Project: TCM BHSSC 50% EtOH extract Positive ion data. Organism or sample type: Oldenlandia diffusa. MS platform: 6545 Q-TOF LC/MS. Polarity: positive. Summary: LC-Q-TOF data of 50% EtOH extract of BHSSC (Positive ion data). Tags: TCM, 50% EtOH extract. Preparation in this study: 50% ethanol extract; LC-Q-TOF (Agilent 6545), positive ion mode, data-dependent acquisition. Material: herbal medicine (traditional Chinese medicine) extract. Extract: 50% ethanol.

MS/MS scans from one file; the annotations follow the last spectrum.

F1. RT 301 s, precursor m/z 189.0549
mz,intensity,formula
101.0385,797,C8H5+ (loss of C3H4O3)
102.0453,999,C8H6+•
103.0530,112,C8H7+ (loss of C3H2O3)
105.0661,55,
118.0409,628,C8H6O+•
128.0601,162,
129.0322,765,C9H5O+ (loss of C2H4O2)
130.8961,48,
131.0504,43,
132.0568,57,
145.0303,146,
159.0861,48,
F2. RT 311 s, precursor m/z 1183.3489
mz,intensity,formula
203.0515,999,C6H12NaO6+
229.0479,42,C13H9O4+
409.1100,484,
603.1665,817,
F3. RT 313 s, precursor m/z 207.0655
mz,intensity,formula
101.0379,880,C8H5+
102.0464,177,C8H6+•
103.0537,107,C8H7+
105.0331,88,C7H5O+
105.0698,52,C8H9+
115.0529,136,C9H7+ (loss of C2H4O4)
117.0331,561,C8H5O+ (loss of C3H6O3)
118.0411,999,C8H6O+•
119.0482,164,C8H7O+ (loss of C3H4O3)
129.0326,687,C9H5O+ (loss of C2H6O3)
131.0495,46,C9H7O+ (loss of C2H4O3)
145.0273,100,C9H5O2+ (loss of C2H6O2)
146.0358,86,
189.0539,51,C11H9O3+ (loss of H2O)
F4. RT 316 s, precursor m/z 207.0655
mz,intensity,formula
101.0379,767,C8H5+
102.0440,75,
103.0522,57,
104.0265,69,
105.0310,79,
105.0518,54,
105.0706,66,
115.0544,197,C9H7+ (loss of C2H4O4)
116.0625,70,
117.0329,644,C8H5O+ (loss of C3H6O3)
118.0404,999,C8H6O+•
119.0469,124,
128.0614,43,
129.0324,829,C9H5O+ (loss of C2H6O3)
133.0292,105,
135.0781,67,
144.0208,45,
145.0276,220,C9H5O2+ (loss of C2H6O2)
147.0426,40,C9H7O2+ (loss of C2H4O2)
149.0214,47,
161.0199,121,
F5. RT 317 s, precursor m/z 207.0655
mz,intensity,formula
101.0376,499,C8H5+
103.0524,306,
104.0637,145,
105.0692,168,C8H9+
107.0488,430,C7H7O+
115.0521,139,
116.0588,144,
117.0331,999,C8H5O+ (loss of C3H6O3)
117.0703,129,C9H9+ (loss of C2H2O4)
118.0411,846,C8H6O+•
119.0840,300,
121.0651,47,C8H9O+ (loss of C3H2O3)
128.0599,209,
129.0324,804,C9H5O+ (loss of C2H6O3)
130.0392,75,
131.0464,141,
134.0359,54,
149.0219,335,C8H5O3+ (loss of C3H6O)
157.0265,99,
161.0597,258,C10H9O2+ (loss of CH2O2)
189.0533,172,C11H9O3+ (loss of H2O)
191.0359,59,
F6. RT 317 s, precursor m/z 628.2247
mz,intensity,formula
105.0331,129,C7H5O+
149.0597,218,C9H9O2+
159.0435,63,C10H7O2+
177.0546,999,C10H9O3+
F7. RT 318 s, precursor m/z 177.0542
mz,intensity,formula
101.0372,97,C8H5+ (loss of C2H4O3)
102.0452,105,C8H6+•
103.0533,999,C8H7+ (loss of C2H2O3)
104.0623,191,C8H8+•
105.0687,256,C8H9+ (loss of C2O3)
106.0400,194,C7H6O+•
115.0542,81,C9H7+ (loss of CH2O3)
116.0625,48,
117.0329,78,C8H5O+ (loss of C2H4O2)
119.0484,148,C8H7O+ (loss of C2H2O2)
131.0472,207,
134.0345,146,
145.0287,79,C9H5O2+ (loss of CH4O)
159.0431,45,C10H7O2+ (loss of H2O)
162.0302,92,
F8. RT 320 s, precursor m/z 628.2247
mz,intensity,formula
105.0330,198,C7H5O+
115.0376,45,C5H7O3+
149.0596,282,C9H9O2+
159.0437,123,C10H7O2+
177.0541,999,C10H9O3+
F9. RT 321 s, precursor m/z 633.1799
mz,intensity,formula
131.1194,72,
147.0781,95,C8H12NaO+
167.0460,72,C10H8NaO+
169.0445,54,
172.9709,134,
173.9604,107,
179.1059,127,C11H15O2+
183.0646,85,C9H11O4+
189.0533,96,C11H9O3+
216.1215,103,
217.0475,128,C10H10NaO4+
218.1037,159,
257.0605,53,
267.1402,58,
285.1201,85,
285.2203,59,C20H29O+
288.0569,131,
317.0828,491,C11H18NaO9+
321.0155,79,
321.0744,159,C19H13O5+
335.0958,999,C13H19O10+
443.0778,58,C16H20NaO13+
467.1489,165,C20H28NaO11+
493.1281,166,C21H26NaO12+
511.1403,186,
589.1881,77,C27H34NaO13+ (loss of CO2)
615.3005,115,
633.1757,560,C28H34NaO15+ precursor
F10. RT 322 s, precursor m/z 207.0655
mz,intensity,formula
101.0378,999,C8H5+
102.0449,183,
103.0535,100,C8H7+
105.0322,126,C7H5O+
105.0695,77,C8H9+
115.0533,65,C9H7+ (loss of C2H4O4)
117.0331,709,C8H5O+ (loss of C3H6O3)
118.0410,999,C8H6O+•
119.0481,213,C8H7O+ (loss of C3H4O3)
129.0330,647,C9H5O+ (loss of C2H6O3)
134.0358,66,
145.0270,243,C9H5O2+ (loss of C2H6O2)
146.0352,78,
157.0265,40,
189.0536,134,C11H9O3+ (loss of H2O)
F11. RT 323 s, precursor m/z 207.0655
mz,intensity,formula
101.0380,859,C8H5+
102.0457,354,C8H6+•
103.0523,46,
105.0328,164,C7H5O+
105.0694,107,C8H9+
115.0538,286,C9H7+ (loss of C2H4O4)
117.0335,510,C8H5O+ (loss of C3H6O3)
118.0412,999,C8H6O+•
119.0480,150,C8H7O+ (loss of C3H4O3)
121.0266,92,
129.0323,618,C9H5O+ (loss of C2H6O3)
133.0250,41,
134.0355,41,
139.0730,50,
144.0192,64,
145.0280,176,C9H5O2+ (loss of C2H6O2)
146.0317,69,
149.0216,58,
161.0374,56,
F12. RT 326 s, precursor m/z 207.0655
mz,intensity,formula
101.0379,679,C8H5+
102.0465,129,C8H6+•
103.0528,319,
107.0490,74,C7H7O+
117.0687,99,C9H9+ (loss of C2H2O4)
118.0411,999,C8H6O+•
118.0637,64,
119.0499,152,
119.0839,240,
121.0267,180,
121.0652,80,C8H9O+ (loss of C3H2O3)
127.0524,147,
128.0641,154,
129.0326,354,C9H5O+ (loss of C2H6O3)
130.0749,47,
133.0252,61,
141.0690,48,
145.0273,413,C9H5O2+ (loss of C2H6O2)
146.0357,75,
149.0225,127,C8H5O3+ (loss of C3H6O)
189.0533,154,C11H9O3+ (loss of H2O)
192.0742,100,
F13. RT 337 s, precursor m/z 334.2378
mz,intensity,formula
105.0696,345,C8H9+
107.0851,200,C8H11+
119.0847,190,C9H11+
125.0592,62,C7H9O2+
131.0838,46,
133.0645,211,C9H9O+
134.0720,80,
134.1085,75,
135.0786,61,
149.0577,41,
177.0899,229,C11H13O2+
178.0982,999,C11H14O2+•
179.1062,519,C11H15O2+
205.1215,59,C13H17O2+
275.1609,53,
F14. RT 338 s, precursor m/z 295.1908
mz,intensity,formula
105.0697,743,C8H9+
107.0851,999,C8H11+
108.0432,412,
109.0638,247,C7H9O+
109.1013,312,C8H13+
110.0237,251,
110.0592,172,
111.0794,221,C7H11O+
112.0414,208,
119.0839,169,
122.0578,564,
123.0650,178,C4H11O4+
123.0816,139,
124.0389,185,
129.0679,227,
135.0802,639,C9H11O+
144.0941,163,
147.1159,326,C11H15+
151.0576,178,
152.0354,322,
152.0621,345,C12H8+•
153.0699,341,C12H9+
154.0473,192,
159.1128,187,
161.0948,175,C11H13O+
164.0699,168,
165.0690,208,
237.0569,180,
F15. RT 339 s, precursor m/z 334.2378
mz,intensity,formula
104.0620,43,
105.0339,87,C7H5O+
105.0700,540,C8H9+
107.0859,170,C8H11+
109.0630,61,
117.0699,66,C9H9+
119.0485,43,C8H7O+
119.0841,307,
125.0606,61,
127.0741,50,C7H11O2+
132.0916,56,
133.0661,60,
134.0725,79,
135.0781,77,
138.0089,42,
145.1015,69,C11H13+
146.0612,96,
149.0596,85,C9H9O2+
161.0956,50,C11H13O+
170.1058,75,
171.0802,49,C12H11O+
174.0985,51,
175.1472,74,C13H19+
177.0896,255,C11H13O2+
178.0988,999,C11H14O2+•
179.1058,400,C11H15O2+
191.1051,67,C12H15O2+
275.1638,49,C17H23O3+ (loss of C3H9N)
F16. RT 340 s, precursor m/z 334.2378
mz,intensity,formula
105.0696,268,C8H9+
107.0857,109,C8H11+
109.0615,123,
115.0554,69,
117.0558,88,
117.0698,93,C9H9+
119.0843,286,C9H11+
125.0595,605,C7H9O2+
131.0256,45,
133.0646,199,C9H9O+
133.1008,102,
135.0797,129,C9H11O+
135.1038,68,
141.0902,92,C8H13O2+
143.0847,72,C11H11+
147.1157,57,C11H15+
149.0552,58,
159.0786,143,
177.0909,216,C11H13O2+
178.0981,999,C11H14O2+•
179.1058,329,C11H15O2+
185.1292,81,
203.1438,69,
212.0697,64,
213.1232,47,
214.9951,78,
218.1337,54,
247.0638,100,
F17. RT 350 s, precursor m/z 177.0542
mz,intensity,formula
102.0476,340,
103.0535,999,C8H7+ (loss of C2H2O3)
104.0620,99,
105.0309,70,
105.0696,531,C8H9+ (loss of C2O3)
107.0490,99,C7H7O+ (loss of C3H2O2)
115.0547,113,C9H7+ (loss of CH2O3)
117.0359,54,
118.0390,253,
130.0631,51,
131.0475,308,
139.0590,47,
143.0818,52,
F18. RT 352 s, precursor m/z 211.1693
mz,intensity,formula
105.0699,999,C8H9+
107.0849,82,C8H11+
109.1009,709,C8H13+
115.0543,75,
121.1033,90,
122.0447,187,
123.1164,99,C9H15+ (loss of C4H8O2)
129.0319,231,
131.0852,135,C10H11+ (loss of C3H12O2)
133.1005,58,
141.0204,94,
167.0770,41,
168.0703,69,
177.0665,54,
181.0635,41,
F19. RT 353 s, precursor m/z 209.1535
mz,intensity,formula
102.0483,128,
103.0531,605,C8H7+
104.0620,89,
105.0696,999,C8H9+
106.0751,212,
107.0485,439,C7H7O+
107.0847,401,C8H11+
108.0568,146,C7H8O+•
109.0643,203,C7H9O+
109.1015,62,C8H13+
115.0525,291,
116.0626,231,
117.0667,101,
118.0787,76,
119.0842,313,C9H11+ (loss of C4H10O2)
121.0647,203,C8H9O+ (loss of C5H12O)
121.1015,128,
123.0846,68,
123.1141,136,
125.1154,74,
127.0563,54,
128.0598,112,
129.0679,144,
131.0860,68,C10H11+ (loss of C3H10O2)
133.1005,126,
135.0790,293,C9H11O+ (loss of C4H10O)
142.0727,95,
152.0627,130,
F20. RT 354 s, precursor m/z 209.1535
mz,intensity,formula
103.0531,372,C8H7+
104.0625,114,C8H8+•
105.0695,999,C8H9+
106.0391,57,
107.0481,88,C7H7O+
107.0857,229,C8H11+
108.0529,89,
109.0646,177,C7H9O+
115.0521,135,
117.0703,177,
119.0839,165,
121.0651,61,C8H9O+ (loss of C5H12O)
121.1009,136,
123.0806,189,C8H11O+ (loss of C5H10O)
128.0612,138,
131.0820,62,
137.0945,79,
147.0860,58,
179.0825,97,

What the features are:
F1 (189.0549): Composition C11H9O3+; not identified further.
F2 (1183.3489): Composition C54H64NaO28+; not identified further.
F3 (207.0655): Composition C11H11O4+; not identified further.
F4 (207.0655): Composition C11H11O4+; not identified further.
F5 (207.0655): Composition C11H11O4+; not identified further.
F6 (628.2247): Ion C28H38NO15+, likely [M+NH4]+ of C28H34O15; structure open.
F7 (177.0542): Composition C10H9O3+; not identified further. Possibly an in-source product of F6.
F8 (628.2247): Ion C28H38NO15+, likely [M+NH4]+ of C28H34O15; structure open.
F9 (633.1799): Composition C28H34NaO15+; not identified further.
F10 (207.0655): Composition C11H11O4+; not identified further.
F11 (207.0655): Composition C11H11O4+; not identified further.
F12 (207.0655): Composition C11H11O4+; not identified further.
F13 (334.2378): Composition C20H32NO3+; not identified further.
F14 (295.1908): Composition C17H27O4+; not identified further.
Candidates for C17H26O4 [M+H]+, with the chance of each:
- Phytuberin, CC(=O)OC(C)(C)C1CCC2(C)COC3(C)C=COC23C1 0.14
- CC(=O)OC(C)(C)C1CCC2(C)OCC3(C)C=COC32C1 0.03
- not listed 0.83
F15 (334.2378): Composition C20H32NO3+; not identified further.
F16 (334.2378): Composition C20H32NO3+; not identified further.
F17 (177.0542): Ion C10H9O3+, likely [M+H]+ of C10H8O3; structure open.
F18 (211.1693): Composition C13H23O2+; not identified further.
Candidates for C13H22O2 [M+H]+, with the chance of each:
- 4-(3-hydroxybutyl)-3,5,5-trimethylcyclohex-2-en-1-one, CC1=CC(=O)CC(C)(C)C1CCC(C)O 0.05
- not listed 0.95
F19 (209.1535): Ion C13H21O2+, likely [M+H]+ of C13H20O2; structure open.
F20 (209.1535): Ion C13H21O2+, likely [M+H]+ of C13H20O2; structure open.
